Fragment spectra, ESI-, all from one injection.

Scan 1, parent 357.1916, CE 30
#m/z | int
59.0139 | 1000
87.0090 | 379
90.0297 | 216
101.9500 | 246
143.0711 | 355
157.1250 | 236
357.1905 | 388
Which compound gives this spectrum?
The ion is C18H29O7-. (p = 0.98). Observed at 14.3 min.
Fragment ions: m/z 59.0139 C2H3O2- | m/z 87.0090 C3H3O3- | m/z 143.0711 C7H11O3- | m/z 357.1905 precursor

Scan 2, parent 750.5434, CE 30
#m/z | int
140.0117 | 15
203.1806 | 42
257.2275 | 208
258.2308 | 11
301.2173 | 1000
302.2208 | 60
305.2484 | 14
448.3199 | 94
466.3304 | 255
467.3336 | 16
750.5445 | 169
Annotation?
Ion C43H77NO7P-, likely [M-H]- of C43H78NO7P; structure open. Class: Glycerophospholipids. (p = 1.00). Observed at 14.3 min.
Fragment ions: m/z 203.1806 C15H23- | m/z 257.2275 C19H29- | m/z 301.2173 C20H29O2- | m/z 448.3199 C23H47NO5P- | m/z 466.3304 C23H49NO6P- | m/z 750.5445 precursor

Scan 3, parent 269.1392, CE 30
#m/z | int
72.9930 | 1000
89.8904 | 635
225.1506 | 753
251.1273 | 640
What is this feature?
The ion is C14H21O5-. (p = 0.98). Observed at 14.3 min.
Fragment ions: m/z 72.9930 C2HO3- | m/z 225.1506 C13H21O3- loss of CO2
Possible structures for C14H22O5 [M-H]- (probability): Peniciisocoumarin A, CC(O)CCCC1CC2CC(O)CC(O)=C2C(=O)O1 0.18 | O=C(O)C(O)C(C(=O)O)C12CCCCC1CCCC2 0.03 | CC1CCC2OC2C1CC(CCCC(=O)O)C(=O)O 0.03 | something else 0.76

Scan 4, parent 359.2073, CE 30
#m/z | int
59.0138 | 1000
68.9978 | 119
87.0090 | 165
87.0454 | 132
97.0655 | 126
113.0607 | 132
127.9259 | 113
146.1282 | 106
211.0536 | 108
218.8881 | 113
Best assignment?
The ion is C18H31O7-. (p = 0.98). Observed at 14.3 min.
Fragment ions: m/z 59.0138 C2H3O2- | m/z 68.9978 C3HO2- | m/z 87.0090 C3H3O3- | m/z 87.0454 C4H7O2- | m/z 97.0655 C6H9O- | m/z 113.0607 C6H9O2-

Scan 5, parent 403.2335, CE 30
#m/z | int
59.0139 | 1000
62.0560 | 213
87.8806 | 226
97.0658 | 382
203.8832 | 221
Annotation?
The ion is C20H35O8-. (p = 0.94). Observed at 14.3 min.
Fragment ions: m/z 59.0139 C2H3O2- | m/z 97.0658 C6H9O-

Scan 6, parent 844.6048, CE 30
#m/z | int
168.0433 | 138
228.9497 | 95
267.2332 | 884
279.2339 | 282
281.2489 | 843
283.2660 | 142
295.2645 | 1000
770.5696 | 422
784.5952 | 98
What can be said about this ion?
Lipid: PC 36:2 (C44H84NO8P, [M+CH3COO]-). Observed at 14.3 min.
Fragment ions: m/z 168.0433 C4H11NO4P- | m/z 267.2332 C17H31O2- | m/z 279.2339 C18H31O2- | m/z 281.2489 C18H33O2- | m/z 295.2645 C19H35O2- | m/z 770.5696 C43H81NO8P- loss of C3H6O2

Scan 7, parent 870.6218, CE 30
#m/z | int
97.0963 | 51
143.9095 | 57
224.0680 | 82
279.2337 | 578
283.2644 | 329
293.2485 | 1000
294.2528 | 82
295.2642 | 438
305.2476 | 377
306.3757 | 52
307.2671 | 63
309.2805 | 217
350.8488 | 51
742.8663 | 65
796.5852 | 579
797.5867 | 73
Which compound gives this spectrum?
PC 38:3, C46H86NO8P, [M+CH3COO]-; phosphatidylcholine by its class-specific fragments. Observed at 14.3 min.
Fragment ions: m/z 279.2337 C18H31O2- | m/z 283.2644 C18H35O2- | m/z 293.2485 C19H33O2- | m/z 295.2642 C19H35O2- | m/z 309.2805 C20H37O2- | m/z 796.5852 C45H83NO8P- loss of C3H6O2

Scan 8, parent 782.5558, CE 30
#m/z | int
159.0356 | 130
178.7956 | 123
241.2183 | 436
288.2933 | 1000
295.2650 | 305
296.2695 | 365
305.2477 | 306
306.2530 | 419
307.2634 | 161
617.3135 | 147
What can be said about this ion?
Unassigned. Observed at 14.3 min.

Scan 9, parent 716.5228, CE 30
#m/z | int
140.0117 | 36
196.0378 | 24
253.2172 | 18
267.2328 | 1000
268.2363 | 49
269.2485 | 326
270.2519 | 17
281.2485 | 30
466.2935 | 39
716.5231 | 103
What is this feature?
PE 17:0_17:1, C39H76NO8P, [M-H]-; phosphatidylethanolamine by its class-specific fragments. Observed at 14.4 min.
Fragment ions: m/z 267.2328 C17H31O2- | m/z 269.2485 C17H33O2- | m/z 716.5231 precursor

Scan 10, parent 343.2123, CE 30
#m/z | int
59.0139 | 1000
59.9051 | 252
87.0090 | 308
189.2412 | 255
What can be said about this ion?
The ion is C18H31O6-. (p = 0.95). Observed at 14.3 min.
Fragment ions: m/z 59.0139 C2H3O2- | m/z 87.0090 C3H3O3-

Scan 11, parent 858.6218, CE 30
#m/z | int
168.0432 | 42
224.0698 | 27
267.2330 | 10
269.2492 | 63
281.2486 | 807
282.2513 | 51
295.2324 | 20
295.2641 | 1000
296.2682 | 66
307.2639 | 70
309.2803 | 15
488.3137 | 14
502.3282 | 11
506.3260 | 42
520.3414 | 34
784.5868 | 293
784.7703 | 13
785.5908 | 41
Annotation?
Fragments are those of a phosphatidylcholine. Mass fits PC 18:1_19:1, C45H86NO8P, as [M+CH3COO]-. Chain lengths come from the fragments; sn-positions and double-bond positions are open. Observed at 14.3 min.
Fragment ions: m/z 168.0432 C4H11NO4P- | m/z 269.2492 C17H33O2- | m/z 281.2486 C18H33O2- | m/z 295.2641 C19H35O2- | m/z 307.2639 C20H35O2- | m/z 506.3260 C25H49NO7P- | m/z 784.5868 C44H83NO8P- loss of C3H6O2

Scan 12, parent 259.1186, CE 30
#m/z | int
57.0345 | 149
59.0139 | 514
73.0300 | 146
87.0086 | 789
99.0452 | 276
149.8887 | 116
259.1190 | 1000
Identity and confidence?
The ion is C12H19O6-. (p = 1.00). Observed at 14.3 min.
Fragment ions: m/z 57.0345 C3H5O- | m/z 59.0139 C2H3O2- | m/z 73.0300 C3H5O2- | m/z 87.0086 C3H3O3- | m/z 99.0452 C5H7O2- | m/z 259.1190 precursor

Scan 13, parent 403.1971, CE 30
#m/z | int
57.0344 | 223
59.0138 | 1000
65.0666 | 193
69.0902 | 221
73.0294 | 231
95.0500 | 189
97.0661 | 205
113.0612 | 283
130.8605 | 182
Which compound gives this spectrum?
The ion is C19H31O9-. (p = 0.99). Observed at 14.3 min.
Fragment ions: m/z 57.0344 C3H5O- | m/z 59.0138 C2H3O2- | m/z 73.0294 C3H5O2- | m/z 95.0500 C6H7O- | m/z 97.0661 C6H9O- | m/z 113.0612 C6H9O2-

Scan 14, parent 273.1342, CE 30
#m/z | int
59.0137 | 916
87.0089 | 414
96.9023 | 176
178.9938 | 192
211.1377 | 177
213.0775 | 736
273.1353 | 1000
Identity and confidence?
The ion is C13H21O6-. (p = 0.99). Observed at 14.3 min.
Fragment ions: m/z 59.0137 C2H3O2- | m/z 87.0089 C3H3O3- | m/z 213.0775 C10H13O5- loss of C3H8O | m/z 273.1353 precursor

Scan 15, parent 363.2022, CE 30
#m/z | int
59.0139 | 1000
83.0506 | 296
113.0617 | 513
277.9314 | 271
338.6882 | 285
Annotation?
The ion is C17H31O8-. (p = 0.94). Observed at 14.3 min.
Fragment ions: m/z 59.0139 C2H3O2- | m/z 83.0506 C5H7O- | m/z 113.0617 C6H9O2-

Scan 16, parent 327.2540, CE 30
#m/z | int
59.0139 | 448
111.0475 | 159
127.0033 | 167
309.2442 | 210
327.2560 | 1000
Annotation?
The ion is C19H35O4-. (p = 0.98). Observed at 14.4 min.
Fragment ions: m/z 59.0139 C2H3O2- | m/z 309.2442 C19H33O3- loss of H2O | m/z 327.2560 precursor

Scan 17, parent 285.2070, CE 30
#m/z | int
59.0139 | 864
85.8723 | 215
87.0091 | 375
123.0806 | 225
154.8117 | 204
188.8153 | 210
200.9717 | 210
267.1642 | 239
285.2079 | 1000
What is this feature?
The ion is C16H29O4-. (p = 0.93). Observed at 14.3 min.
Fragment ions: m/z 59.0139 C2H3O2- | m/z 87.0091 C3H3O3- | m/z 123.0806 C8H11O- | m/z 285.2079 precursor

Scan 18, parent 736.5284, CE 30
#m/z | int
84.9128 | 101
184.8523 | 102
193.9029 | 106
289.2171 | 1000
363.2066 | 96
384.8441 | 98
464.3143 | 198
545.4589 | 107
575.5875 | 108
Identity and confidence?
Unassigned. Observed at 14.3 min.

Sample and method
Sample origin: Caenorhabditis elegans
Acquired on: Thermo Orbitrap ID-X Tribrid
Preparation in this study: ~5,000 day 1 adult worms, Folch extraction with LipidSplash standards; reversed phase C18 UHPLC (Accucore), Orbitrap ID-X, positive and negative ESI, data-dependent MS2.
Run details: method: negative mode lipidomics, C18; genotype: wild type; medium: NGM plates with OP50, 51 mM NaCl; material: whole worms (day 1 adults); time: day 1 adult
Project: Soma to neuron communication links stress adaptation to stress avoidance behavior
